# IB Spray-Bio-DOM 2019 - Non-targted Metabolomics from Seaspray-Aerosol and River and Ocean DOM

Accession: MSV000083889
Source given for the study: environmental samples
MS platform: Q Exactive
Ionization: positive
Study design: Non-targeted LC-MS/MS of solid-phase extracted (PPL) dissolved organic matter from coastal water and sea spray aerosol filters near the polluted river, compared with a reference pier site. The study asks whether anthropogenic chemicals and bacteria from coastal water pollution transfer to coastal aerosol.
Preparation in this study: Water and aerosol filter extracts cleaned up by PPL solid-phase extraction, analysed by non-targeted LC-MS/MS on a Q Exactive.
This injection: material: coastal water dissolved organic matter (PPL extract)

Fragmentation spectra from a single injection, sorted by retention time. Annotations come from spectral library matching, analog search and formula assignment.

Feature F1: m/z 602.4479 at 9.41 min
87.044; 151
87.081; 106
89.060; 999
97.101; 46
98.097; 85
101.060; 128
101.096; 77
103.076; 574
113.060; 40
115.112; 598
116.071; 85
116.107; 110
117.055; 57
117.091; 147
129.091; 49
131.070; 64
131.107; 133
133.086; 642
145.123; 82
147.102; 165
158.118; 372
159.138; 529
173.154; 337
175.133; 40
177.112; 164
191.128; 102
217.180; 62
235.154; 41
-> Ion formula C29H64NO11+; adduct and structure open.
Annotated peaks: 87.044 C4H7O2+ | 87.081 C5H11O+ | 89.060 C4H9O2+ | 97.101 C7H13+ | 101.060 C5H9O2+ | 101.096 C6H13O+ | 103.076 C5H11O2+ | 113.060 C6H9O2+ | 115.112 C7H15O+ | 117.055 C5H9O3+ | 117.091 C6H13O2+ | 129.091 C7H13O2+ | 131.070 C6H11O3+ | 131.107 C7H15O2+ | 145.123 C8H17O2+ | 147.102 C7H15O3+ | 158.118 C8H16NO2+ | 159.138 C9H19O2+ | 173.154 C10H21O2+ | 175.133 C9H19O3+ | 177.112 C8H17O4+ | 191.128 C9H19O4+ | 217.180 C12H25O3+ | 235.154 C11H23O5+

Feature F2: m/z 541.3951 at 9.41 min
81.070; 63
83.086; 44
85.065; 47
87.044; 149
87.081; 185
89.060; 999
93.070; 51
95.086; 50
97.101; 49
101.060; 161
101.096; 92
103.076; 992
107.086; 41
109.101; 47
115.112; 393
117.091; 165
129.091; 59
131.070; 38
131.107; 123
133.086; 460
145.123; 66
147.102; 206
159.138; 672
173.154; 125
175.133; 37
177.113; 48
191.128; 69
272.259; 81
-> Ion C27H57O10+, likely [M+H]+ of C27H56O10; structure open. Likely class: Organooxygen compounds.
Annotated peaks: 81.070 C6H9+ | 83.086 C6H11+ | 85.065 C5H9O+ | 87.044 C4H7O2+ | 87.081 C5H11O+ | 89.060 C4H9O2+ | 93.070 C7H9+ | 95.086 C7H11+ | 97.101 C7H13+ | 101.060 C5H9O2+ | 101.096 C6H13O+ | 103.076 C5H11O2+ | 107.086 C8H11+ | 109.101 C8H13+ | 115.112 C7H15O+ | 117.091 C6H13O2+ | 129.091 C7H13O2+ | 131.107 C7H15O2+ | 145.123 C8H17O2+ | 147.102 C7H15O3+ | 159.138 C9H19O2+ | 173.154 C10H21O2+ | 177.113 C8H17O4+ | 191.128 C9H19O4+

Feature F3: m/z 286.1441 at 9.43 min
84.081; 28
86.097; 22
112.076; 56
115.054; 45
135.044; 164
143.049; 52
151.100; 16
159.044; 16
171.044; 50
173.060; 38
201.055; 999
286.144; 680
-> Neutral formula C17H19NO3 ([M+H]+); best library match Piperine, SMILES O=C(C=CC=Cc1ccc2c(c1)OCO2)N1CCCCC1.
Annotated peaks: 84.081 C5H10N+ tetrahydropyridinium (piperidine type) | 86.097 C5H12N+ from *N1CCCCC1 | 112.076 C6H10NO+ from *C(=O)N1CCCCC1 | 115.054 C9H7+ | 135.044 C8H7O2+ | 143.049 C10H7O+ | 159.044 C10H7O2+ | 171.044 C11H7O2+ | 173.060 C11H9O2+ from *C=CC=Cc1ccc2c(c1)OCO2 | 201.055 C12H9O3+ from *C(=O)C=CC=Cc1ccc2c(c1)OCO2 | 286.144 precursor

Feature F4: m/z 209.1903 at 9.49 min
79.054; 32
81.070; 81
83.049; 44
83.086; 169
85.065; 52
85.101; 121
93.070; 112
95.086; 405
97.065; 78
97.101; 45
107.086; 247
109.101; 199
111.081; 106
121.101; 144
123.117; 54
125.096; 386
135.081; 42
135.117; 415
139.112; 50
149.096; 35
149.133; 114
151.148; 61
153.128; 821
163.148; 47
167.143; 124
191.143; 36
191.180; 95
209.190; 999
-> Ion formula C14H25O+; adduct and structure open.
Annotated peaks: 81.070 C6H9+ | 83.049 C5H7O+ | 83.086 C6H11+ | 85.065 C5H9O+ | 85.101 C6H13+ | 93.070 C7H9+ | 95.086 C7H11+ | 97.065 C6H9O+ | 97.101 C7H13+ | 107.086 C8H11+ | 109.101 C8H13+ | 111.081 C7H11O+ | 121.101 C9H13+ | 123.117 C9H15+ | 125.096 C8H13O+ | 135.117 C10H15+ | 139.112 C9H15O+ | 149.133 C11H17+ | 151.148 C11H19+ | 153.128 C10H17O+ | 163.148 C12H19+ | 167.143 C11H19O+ | 191.180 C14H23+ | 209.190 precursor
Ranked candidates for C14H26O2 [M+H-H2O]+: 2,4,7,9-Tetramethyl-5-decyne-4,7-diol, CC(C)CC(C)(O)C#CC(C)(O)CC(C)C (30%) | something else (70%)

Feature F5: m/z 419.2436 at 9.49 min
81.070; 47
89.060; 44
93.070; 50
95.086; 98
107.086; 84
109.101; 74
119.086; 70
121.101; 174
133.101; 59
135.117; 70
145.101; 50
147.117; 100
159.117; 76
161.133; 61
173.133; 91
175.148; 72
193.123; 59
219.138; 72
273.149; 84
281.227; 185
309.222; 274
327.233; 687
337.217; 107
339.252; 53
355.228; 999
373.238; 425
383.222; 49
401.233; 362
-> Ion formula C24H35O6+; adduct and structure open.
Annotated peaks: 81.070 C6H9+ | 93.070 C7H9+ | 95.086 C7H11+ | 107.086 C8H11+ | 109.101 C8H13+ | 119.086 C9H11+ | 121.101 C9H13+ | 135.117 C10H15+ | 145.101 C11H13+ | 147.117 C11H15+ | 159.117 C12H15+ | 161.133 C12H17+ | 173.133 C13H17+ | 175.148 C13H19+ | 193.123 C12H17O2+ | 219.138 C14H19O2+ | 273.149 C17H21O3+ | 281.227 C21H29+ | 309.222 C22H29O+ | 327.233 C22H31O2+ | 337.217 C23H29O2+ | 355.228 C23H31O3+ | 373.238 C23H33O4+ | 383.222 C24H31O4+ | 401.233 C24H33O5+

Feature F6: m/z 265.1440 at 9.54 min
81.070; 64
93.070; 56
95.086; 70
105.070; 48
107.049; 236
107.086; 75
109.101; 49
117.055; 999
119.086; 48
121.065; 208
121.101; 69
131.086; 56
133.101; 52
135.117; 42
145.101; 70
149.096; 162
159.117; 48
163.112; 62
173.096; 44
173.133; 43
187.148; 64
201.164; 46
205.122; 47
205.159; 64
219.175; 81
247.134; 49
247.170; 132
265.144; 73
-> Ion formula C15H21O4+; adduct and structure open.
Annotated peaks: 81.070 C6H9+ | 93.070 C7H9+ | 95.086 C7H11+ | 105.070 C8H9+ | 107.049 C7H7O+ | 107.086 C8H11+ | 109.101 C8H13+ | 117.055 C5H9O3+ | 119.086 C9H11+ | 121.065 C8H9O+ | 121.101 C9H13+ | 131.086 C10H11+ | 135.117 C10H15+ | 145.101 C11H13+ | 149.096 C10H13O+ | 159.117 C12H15+ | 163.112 C11H15O+ | 173.096 C12H13O+ | 173.133 C13H17+ | 187.148 C14H19+ | 205.122 C13H17O2+ | 247.134 C15H19O3+ | 265.144 precursor

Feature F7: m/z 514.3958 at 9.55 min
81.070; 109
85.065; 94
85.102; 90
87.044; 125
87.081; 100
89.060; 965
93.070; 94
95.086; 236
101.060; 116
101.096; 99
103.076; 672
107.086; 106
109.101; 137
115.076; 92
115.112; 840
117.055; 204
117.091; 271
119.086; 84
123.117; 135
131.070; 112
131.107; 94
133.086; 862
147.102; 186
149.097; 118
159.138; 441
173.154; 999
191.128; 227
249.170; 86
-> Ion C25H56NO9+, likely [M+NH4]+ of C25H52O9; structure open. Likely class: Organooxygen compounds.
Annotated peaks: 81.070 C6H9+ | 85.065 C5H9O+ | 85.102 C6H13+ | 87.044 C4H7O2+ | 87.081 C5H11O+ | 89.060 C4H9O2+ | 93.070 C7H9+ | 95.086 C7H11+ | 101.060 C5H9O2+ | 101.096 C6H13O+ | 103.076 C5H11O2+ | 107.086 C8H11+ | 109.101 C8H13+ | 115.076 C6H11O2+ | 115.112 C7H15O+ | 117.055 C5H9O3+ | 117.091 C6H13O2+ | 119.086 C9H11+ | 123.117 C9H15+ | 131.070 C6H11O3+ | 131.107 C7H15O2+ | 147.102 C7H15O3+ | 149.097 C10H13O+ | 159.138 C9H19O2+ | 173.154 C10H21O2+ | 191.128 C9H19O4+ | 249.170 C12H25O5+
Ranked candidates for C25H52O9 [M+NH4]+: CCCCOCC(C)OCC(C)OCC(C)OCC(C)OCC(C)OCCOCCOCCO (in silico) (10%) | something else (90%)

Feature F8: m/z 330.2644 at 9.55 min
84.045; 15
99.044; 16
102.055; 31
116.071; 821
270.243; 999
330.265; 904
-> Ion formula C18H36NO4+; adduct and structure open.
Annotated peaks: 116.071 C5H10NO2+ | 270.243 C16H32NO2+ | 330.265 precursor
Ranked candidates for C18H35NO4 [M+H]+: 3-[2-carboxyethyl(dodecyl)amino]propanoic acid, CCCCCCCCCCCCN(CCC(=O)O)CCC(=O)O (7%) | CCCCCCCCCCCCNC(C(=O)O)C(C)OC(C)=O (5%) | something else (88%)

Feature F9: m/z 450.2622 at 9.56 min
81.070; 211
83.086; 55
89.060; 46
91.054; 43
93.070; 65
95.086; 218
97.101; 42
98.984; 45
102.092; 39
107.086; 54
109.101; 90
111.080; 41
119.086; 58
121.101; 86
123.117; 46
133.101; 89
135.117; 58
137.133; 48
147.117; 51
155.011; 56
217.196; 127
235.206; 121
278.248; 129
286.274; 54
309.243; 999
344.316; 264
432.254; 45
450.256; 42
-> [M+H]+ of LPE 16:2, C21H40NO7P (rule-based lipid annotation).
Annotated peaks: 81.070 C6H9+ | 83.086 C6H11+ | 89.060 C4H9O2+ | 91.054 C7H7+ | 93.070 C7H9+ | 95.086 C7H11+ | 97.101 C7H13+ | 98.984 H4O4P+ | 107.086 C8H11+ | 109.101 C8H13+ | 111.080 C7H11O+ | 119.086 C9H11+ | 121.101 C9H13+ | 123.117 C9H15+ | 135.117 C10H15+ | 137.133 C10H17+ | 147.117 C11H15+ | 155.011 C3H8O5P+ | 217.196 C16H25+ | 235.206 C16H27O+ | 278.248 C18H32NO+ | 286.274 C17H36NO2+ | 309.243 C19H33O3+

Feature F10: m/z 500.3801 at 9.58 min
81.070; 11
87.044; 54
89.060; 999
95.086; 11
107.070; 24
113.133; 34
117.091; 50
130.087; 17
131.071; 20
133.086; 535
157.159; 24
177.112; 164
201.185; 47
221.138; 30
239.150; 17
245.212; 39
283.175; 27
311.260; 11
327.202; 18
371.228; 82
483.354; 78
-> Ion C24H54NO9+, likely [M+NH4]+ of C24H50O9; structure open.
Annotated peaks: 87.044 C4H7O2+ | 89.060 C4H9O2+ | 117.091 C6H13O2+ | 177.112 C8H17O4+ | 201.185 C12H25O2+ | 371.228 C16H35O9+ | 483.354 C24H51O9+
Ranked candidates for C24H50O9 [M+NH4]+: CCCCCCCCOCCOCCOCCOCCOCCOCCOCCOCCO (47%) | CCCCC(CC)COCCOCCOCCOCCOCCOCCOCCOCCO (5%) | something else (48%)

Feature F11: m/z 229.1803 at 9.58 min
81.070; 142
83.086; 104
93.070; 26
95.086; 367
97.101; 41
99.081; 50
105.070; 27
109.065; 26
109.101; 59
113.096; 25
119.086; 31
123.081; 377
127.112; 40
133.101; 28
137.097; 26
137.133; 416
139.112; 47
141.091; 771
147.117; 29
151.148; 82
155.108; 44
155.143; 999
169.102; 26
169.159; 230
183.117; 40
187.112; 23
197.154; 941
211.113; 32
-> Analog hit: Methyl jasmonate | CCC=CCC1C(=O)CCC1CC(=O)OC | [M+H]+ | delta +4.0313 | +H4. Formula C13H24O3, [M+H]+. The link is tentative.
Annotated peaks: 81.070 C6H9+ | 83.086 C6H11+ | 93.070 C7H9+ | 95.086 C7H11+ | 97.101 C7H13+ | 99.081 C6H11O+ | 105.070 C8H9+ | 109.065 C7H9O+ | 109.101 C8H13+ | 113.096 C7H13O+ | 119.086 C9H11+ | 123.081 C8H11O+ | 127.112 C8H15O+ | 137.133 C10H17+ | 141.091 C8H13O2+ | 147.117 C11H15+ | 151.148 C11H19+ | 155.108 C9H15O2+ | 155.143 C10H19O+ | 169.159 C11H21O+ | 197.154 C12H21O2+

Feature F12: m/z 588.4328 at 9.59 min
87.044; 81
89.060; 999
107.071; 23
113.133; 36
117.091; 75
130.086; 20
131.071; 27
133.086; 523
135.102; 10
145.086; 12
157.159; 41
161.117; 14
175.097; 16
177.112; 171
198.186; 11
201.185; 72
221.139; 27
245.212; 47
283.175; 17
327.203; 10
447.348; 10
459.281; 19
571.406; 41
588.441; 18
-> Ion C28H62NO11+, likely [M+NH4]+ of C28H58O11; structure open.
Annotated peaks: 87.044 C4H7O2+ | 89.060 C4H9O2+ | 117.091 C6H13O2+ | 157.159 C10H21O+ | 177.112 C8H17O4+ | 201.185 C12H25O2+ | 245.212 C14H29O3+ | 571.406 C28H59O11+
Ranked candidates for C28H58O11 [M+NH4]+: CCCCCCCCOCCOCCOCCOCCOCCOCCOCCOCCOCCOCCO (35%) | CCCCC(CC)COCCOCCOCCOCCOCCOCCOCCOCCOCCOCCO (7%) | something else (58%)

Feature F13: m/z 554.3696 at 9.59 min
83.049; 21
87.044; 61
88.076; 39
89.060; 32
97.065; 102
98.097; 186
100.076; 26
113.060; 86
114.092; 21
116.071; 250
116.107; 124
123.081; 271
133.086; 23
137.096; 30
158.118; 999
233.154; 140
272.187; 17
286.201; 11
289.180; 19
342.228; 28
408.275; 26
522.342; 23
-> Ion formula C30H52NO8+; adduct and structure open.
Annotated peaks: 87.044 C4H7O2+ | 97.065 C6H9O+ | 98.097 C6H12N+ | 113.060 C6H9O2+ | 116.071 C5H10NO2+ | 116.107 C6H14NO+ | 123.081 C8H11O+ | 158.118 C8H16NO2+ | 233.154 C15H21O2+

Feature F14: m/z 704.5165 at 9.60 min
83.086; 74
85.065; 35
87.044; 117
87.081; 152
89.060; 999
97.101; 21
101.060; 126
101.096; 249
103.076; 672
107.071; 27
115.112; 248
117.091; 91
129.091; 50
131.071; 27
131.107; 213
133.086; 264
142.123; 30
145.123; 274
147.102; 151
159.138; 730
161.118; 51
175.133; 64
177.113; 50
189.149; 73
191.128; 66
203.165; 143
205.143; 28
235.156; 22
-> Ion C34H74NO13+, likely [M+NH4]+ of C34H70O13; structure open.
Annotated peaks: 83.086 C6H11+ | 87.044 C4H7O2+ | 87.081 C5H11O+ | 89.060 C4H9O2+ | 101.060 C5H9O2+ | 101.096 C6H13O+ | 103.076 C5H11O2+ | 115.112 C7H15O+ | 117.091 C6H13O2+ | 129.091 C7H13O2+ | 131.107 C7H15O2+ | 145.123 C8H17O2+ | 147.102 C7H15O3+ | 159.138 C9H19O2+ | 161.118 C8H17O3+ | 175.133 C9H19O3+ | 177.113 C8H17O4+ | 189.149 C10H21O3+ | 191.128 C9H19O4+ | 203.165 C11H23O3+

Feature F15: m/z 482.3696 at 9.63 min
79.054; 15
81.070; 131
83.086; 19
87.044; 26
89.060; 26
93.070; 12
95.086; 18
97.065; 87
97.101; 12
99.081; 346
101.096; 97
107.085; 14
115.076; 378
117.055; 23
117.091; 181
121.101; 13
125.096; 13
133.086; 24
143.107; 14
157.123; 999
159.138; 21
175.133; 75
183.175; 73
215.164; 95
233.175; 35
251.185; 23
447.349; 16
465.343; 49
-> Ion C24H52NO8+, likely [M+NH4]+ of C24H48O8; structure open.
Annotated peaks: 81.070 C6H9+ | 97.065 C6H9O+ | 99.081 C6H11O+ | 101.096 C6H13O+ | 115.076 C6H11O2+ | 117.091 C6H13O2+ | 157.123 C9H17O2+ | 175.133 C9H19O3+ | 183.175 C12H23O+ | 215.164 C12H23O3+ | 465.343 C24H49O8+
Ranked candidates for C24H48O8 [M+NH4]+: C=CCOCC(C)OCC(C)OCC(C)OCC(C)OCC(C)OCC(C)OCC(C)O (in silico) (16%) | 1,5,9,13,17,21,25,29-octaoxacyclodotriacontane, C1COCCCOCCCOCCCOCCCOCCCOCCCOCCCOC1 (5%) | CCC(C)(C)C(=O)OCCCOCCCOCCCOCCCOCCCOCCCO (5%) | something else (74%)

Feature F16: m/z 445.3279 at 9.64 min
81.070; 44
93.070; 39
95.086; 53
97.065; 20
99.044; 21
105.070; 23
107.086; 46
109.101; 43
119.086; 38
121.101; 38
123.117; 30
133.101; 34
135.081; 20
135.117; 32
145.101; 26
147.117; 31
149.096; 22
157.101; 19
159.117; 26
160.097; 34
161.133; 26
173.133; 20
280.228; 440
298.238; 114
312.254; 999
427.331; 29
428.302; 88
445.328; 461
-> Ion formula C23H45N2O6+; adduct and structure open.
Annotated peaks: 81.070 C6H9+ | 95.086 C7H11+ | 107.086 C8H11+ | 109.101 C8H13+ | 280.228 C17H30NO2+ | 298.238 C17H32NO3+ | 312.254 C18H34NO3+ | 428.302 C23H42NO6+ | 445.328 precursor

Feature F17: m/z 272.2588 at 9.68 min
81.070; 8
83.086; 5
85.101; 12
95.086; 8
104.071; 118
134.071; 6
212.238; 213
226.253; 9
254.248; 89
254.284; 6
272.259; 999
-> Ion C16H34NO2+, likely [M+H]+ of C16H33NO2; structure open.
Annotated peaks: 85.101 C6H13+ | 104.071 C4H10NO2+ | 212.238 C14H30N+ | 226.253 C15H32N+ | 254.248 C16H32NO+ | 272.259 precursor

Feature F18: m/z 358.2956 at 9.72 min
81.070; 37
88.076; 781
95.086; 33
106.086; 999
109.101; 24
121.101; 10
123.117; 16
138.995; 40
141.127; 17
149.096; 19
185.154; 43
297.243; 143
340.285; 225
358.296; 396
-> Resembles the [M+H]+ spectrum of Lauryl diethanolamide (CCCCCCCCCCCC(=O)N(CCO)CCO, m/z 288.2533); the precursor differs by +C4H6O. That gives C20H39NO4 ([M+H]+). The scaffold is a hypothesis.
Annotated peaks: 81.070 C6H9+ | 88.076 C4H10NO+ | 95.086 C7H11+ | 106.086 C4H12NO2+ | 109.101 C8H13+ | 141.127 C9H17O+ | 297.243 C18H33O3+ | 340.285 C20H38NO3+ | 358.296 precursor

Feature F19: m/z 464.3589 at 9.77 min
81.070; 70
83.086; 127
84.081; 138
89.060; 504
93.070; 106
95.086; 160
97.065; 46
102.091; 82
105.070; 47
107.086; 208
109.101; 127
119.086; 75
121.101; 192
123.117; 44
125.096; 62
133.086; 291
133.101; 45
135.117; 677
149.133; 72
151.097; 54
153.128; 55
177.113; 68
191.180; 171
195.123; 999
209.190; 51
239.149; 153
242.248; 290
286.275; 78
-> Ion formula C24H50NO7+; adduct and structure open.
Annotated peaks: 81.070 C6H9+ | 83.086 C6H11+ | 93.070 C7H9+ | 95.086 C7H11+ | 97.065 C6H9O+ | 105.070 C8H9+ | 107.086 C8H11+ | 109.101 C8H13+ | 119.086 C9H11+ | 121.101 C9H13+ | 123.117 C9H15+ | 125.096 C8H13O+ | 135.117 C10H15+ | 149.133 C11H17+ | 151.097 C6H15O4+ | 153.128 C10H17O+ | 191.180 C14H23+ | 195.123 C8H19O5+ | 209.190 C14H25O+ | 239.149 C10H23O6+ | 242.248 C15H32NO+ | 286.275 C17H36NO2+

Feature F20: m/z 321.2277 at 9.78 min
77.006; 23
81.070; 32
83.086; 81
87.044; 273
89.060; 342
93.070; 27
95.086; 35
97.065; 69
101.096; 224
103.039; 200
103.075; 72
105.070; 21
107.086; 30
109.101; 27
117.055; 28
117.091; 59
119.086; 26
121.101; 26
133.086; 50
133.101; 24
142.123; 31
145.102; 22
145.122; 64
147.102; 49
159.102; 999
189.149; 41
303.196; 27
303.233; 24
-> Ion C16H33O6+, likely [M+H]+ of C16H32O6; structure open.
Annotated peaks: 83.086 C6H11+ | 87.044 C4H7O2+ | 89.060 C4H9O2+ | 97.065 C6H9O+ | 101.096 C6H13O+ | 103.039 C4H7O3+ | 103.075 C5H11O2+ | 117.091 C6H13O2+ | 145.122 C8H17O2+ | 147.102 C7H15O3+ | 159.102 C8H15O3+ | 189.149 C10H21O3+

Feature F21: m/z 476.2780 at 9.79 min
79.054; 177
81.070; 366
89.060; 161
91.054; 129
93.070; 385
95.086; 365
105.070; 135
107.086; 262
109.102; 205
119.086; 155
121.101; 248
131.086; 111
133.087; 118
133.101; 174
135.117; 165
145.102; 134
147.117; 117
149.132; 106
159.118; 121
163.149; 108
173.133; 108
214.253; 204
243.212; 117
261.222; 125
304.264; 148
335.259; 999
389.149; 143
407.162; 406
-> Fragments are those of a lysophosphatidylethanolamine. Mass fits LPE 18:3, C23H42NO7P, as [M+H]+.
Annotated peaks: 79.054 C6H7+ | 81.070 C6H9+ | 89.060 C4H9O2+ | 91.054 C7H7+ | 93.070 C7H9+ | 95.086 C7H11+ | 105.070 C8H9+ | 107.086 C8H11+ | 109.102 C8H13+ | 119.086 C9H11+ | 121.101 C9H13+ | 131.086 C10H11+ | 135.117 C10H15+ | 145.102 C11H13+ | 147.117 C11H15+ | 149.132 C11H17+ | 159.118 C12H15+ | 163.149 C12H19+ | 173.133 C13H17+ | 214.253 C14H32N+ | 243.212 C18H27+ | 261.222 C18H29O+ | 304.264 C20H34NO+ | 335.259 C21H35O3+

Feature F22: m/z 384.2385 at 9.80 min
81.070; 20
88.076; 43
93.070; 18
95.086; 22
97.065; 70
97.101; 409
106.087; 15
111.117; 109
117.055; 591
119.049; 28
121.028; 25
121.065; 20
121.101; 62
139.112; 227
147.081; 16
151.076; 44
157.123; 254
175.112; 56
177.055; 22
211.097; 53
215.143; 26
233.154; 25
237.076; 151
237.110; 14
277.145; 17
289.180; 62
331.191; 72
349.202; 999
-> Ion C20H34NO6+, likely [M+NH4]+ of C20H30O6; structure open.
Annotated peaks: 97.065 C6H9O+ | 97.101 C7H13+ | 111.117 C8H15+ | 117.055 C5H9O3+ | 121.101 C9H13+ | 139.112 C9H15O+ | 151.076 C9H11O2+ | 157.123 C9H17O2+ | 175.112 C12H15O+ | 211.097 C11H15O4+ | 289.180 C18H25O3+ | 331.191 C20H27O4+ | 349.202 C20H29O5+
